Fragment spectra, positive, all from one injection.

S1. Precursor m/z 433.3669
[123.081,8.0]
[151.075,100.0] <C9H11O2+>
[152.078,11.9]
[191.106,12.2] <C12H15O2+>
[431.348,6.5]
Annotation: C28H49O3+; most likely C28H48O3 as [M+H]+. No structure assigned. Class: Prenol lipids. Estimated probability 0.93. Eluted at 548 s.
Candidates for C28H48O3 [M+H]+, with the chance of each: 13'-Hydroxy-gamma-tocopherol, Cc1c(O)cc2c(c1C)OC(C)(CCCC(C)CCCC(C)CCCC(C)CO)CC2 0.30 | Cc1cc(O)c(C)c2c1OC(C)(CCCC(C)CCCC(C)CCCC(C)CO)CC2 (in silico) 0.04 | none of these 0.66

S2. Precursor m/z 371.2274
[87.044,5.1] <C4H7O2+>
[89.060,100.0] <C4H9O2+ (piece *CCOCCO)>
[133.086,63.1] <C6H13O3+ (piece *CCOCCOCCO)>
[177.111,11.2] <C8H17O4+ (piece *CCOCCOCCOCCO)>
Annotation: Best structure, with high confidence: Octaethylene glycol, OCCOCCOCCOCCOCCOCCOCCOCCO (C16H34O9, [M+H]+). Class: Organooxygen compounds. Estimated probability 0.92. Eluted at 199 s.
Candidates for C16H34O9 [M+H]+, with the chance of each: Octaethylene glycol, OCCOCCOCCOCCOCCOCCOCCOCCO 0.92 | none of these 0.08

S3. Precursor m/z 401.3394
[109.065,5.5] <C7H9O+>
[123.042,4.3]
[137.059,100.0]
[138.062,7.1]
[151.075,4.2] <C9H11O2+>
[163.075,12.2] <C10H11O2+>
[177.090,30.2] <C11H13O2+>
[191.106,11.4] <C12H15O2+>
Annotation: Ion formula C27H45O2+; adduct and structure open. Class: Prenol lipids. Estimated probability 0.99. Eluted at 523 s.
Candidates for C27H44O2 [M+H]+, with the chance of each: CC(=CCCC1(C)CCc2cc(O)cc(C)c2O1)CCCC(C)CCCC(C)C 0.30 | none of these 0.70

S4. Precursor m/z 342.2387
[70.066,12.1] <C4H8N+>
[84.081,11.3] <C5H10N+>
[86.097,100.0] <C5H12N+>
[110.071,5.7] <C5H8N3+>
[116.071,76.0] <C5H10NO2+>
[130.065,11.5] <C9H8N+>
[136.077,7.0] <C8H10NO+>
[162.055,6.4] <C9H8NO2+>
[186.148,40.7] <C10H20NO2+>
[195.113,20.4] <C10H15N2O2+>
[199.180,30.6] <C11H23N2O+>
[200.091,11.4] <C9H14NO4+>
[229.154,15.0] <C11H21N2O3+>
[340.211,31.6]
Annotation: C17H32N3O4+; most likely C17H31N3O4 as [M+H]+. No structure assigned. Estimated probability 0.96. Eluted at 197 s.
Candidates for C17H31N3O4 [M+H]+, with the chance of each: Ile-Ile-Pro, CCC(C)C(N)C(=O)NC(C(=O)N1CCCC1C(=O)O)C(C)CC 0.07 | Ile-Leu-Pro, CCC(C)C(N)C(=O)NC(CC(C)C)C(=O)N1CCCC1C(=O)O 0.03 | none of these 0.90

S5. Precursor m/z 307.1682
[83.086,5.9] <C6H11+>
[122.059,4.1] <C7H8NO+>
[124.075,14.1] <C7H10NO+>
[126.091,14.4] <C7H12NO+>
[136.075,61.7] <C8H10NO+>
[137.079,6.1]
[138.091,53.4] <C8H12NO+>
[152.070,13.2] <C8H10NO2+>
[164.070,100.0] <C9H10NO2+>
[165.072,5.1]
[166.085,17.5] <C9H12NO2+>
[180.100,17.2] <C10H14NO2+>
[181.104,4.2]
Annotation: Ion formula C16H23N2O4+; adduct and structure open. Estimated probability 0.99. Eluted at 235 s.

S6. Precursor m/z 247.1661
[105.070,8.4] <C8H9+>
[107.059,9.4]
[107.089,5.1]
[113.060,5.6]
[119.085,5.6]
[121.101,10.3]
[123.080,11.5]
[124.086,100.0] <C6H10N3+>
[147.967,5.4]
[148.086,30.5] <C8H10N3+>
[149.090,7.1]
[159.011,5.7]
[163.108,5.3]
[245.097,11.7]
Annotation: Ion formula C12H19N6+; adduct and structure open. Estimated probability 0.93. Eluted at 575 s.

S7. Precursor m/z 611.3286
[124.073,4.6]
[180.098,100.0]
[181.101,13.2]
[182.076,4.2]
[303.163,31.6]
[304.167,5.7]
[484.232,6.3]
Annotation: Unassigned. Eluted at 299 s.

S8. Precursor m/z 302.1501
[114.055,7.5]
[116.071,6.9]
[130.065,13.3]
[132.081,36.3] <C9H10N+>
[142.065,9.1]
[144.080,11.1] <C10H10N+>
[159.092,100.0] <C10H11N2+>
[160.095,11.0]
[170.061,19.5] <C11H8NO+>
Annotation: C16H19N3O3, [M+H]+: trp-pro or an isomer (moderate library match). c1cccc2c(CC(N)C(=O)N3CCCC3C(=O)O)c[nH]c12. Class: Carboxylic acids and derivatives. Eluted at 198 s.

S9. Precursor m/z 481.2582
[89.059,78.3]
[99.043,41.0] <C5H7O2+>
[111.043,39.6] <C6H7O2+>
[133.085,100.0]
[177.111,32.9]
[349.179,35.6] <C23H25O3+>
[391.190,45.3] <C25H27O4+>
[393.205,49.0] <C25H29O4+>
[419.222,28.4] <C27H31O4+>
[435.213,58.0] <C27H31O5+>
[437.231,53.6] <C27H33O5+>
[463.249,29.6] <C29H35O5+>
[479.241,49.1]
[481.256,56.1] <C29H37O6+ precursor>
Annotation: Formula only (level 4): ion C29H37O6+; adduct uncertain. Eluted at 258 s.

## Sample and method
Sample origin: Homo sapiens
Acquired on: maXis
Material: feces (swab extract)
Extract: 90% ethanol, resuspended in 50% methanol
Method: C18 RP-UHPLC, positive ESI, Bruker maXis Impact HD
Project: feeding study
Tags: human, fecal, swab wash test
Repository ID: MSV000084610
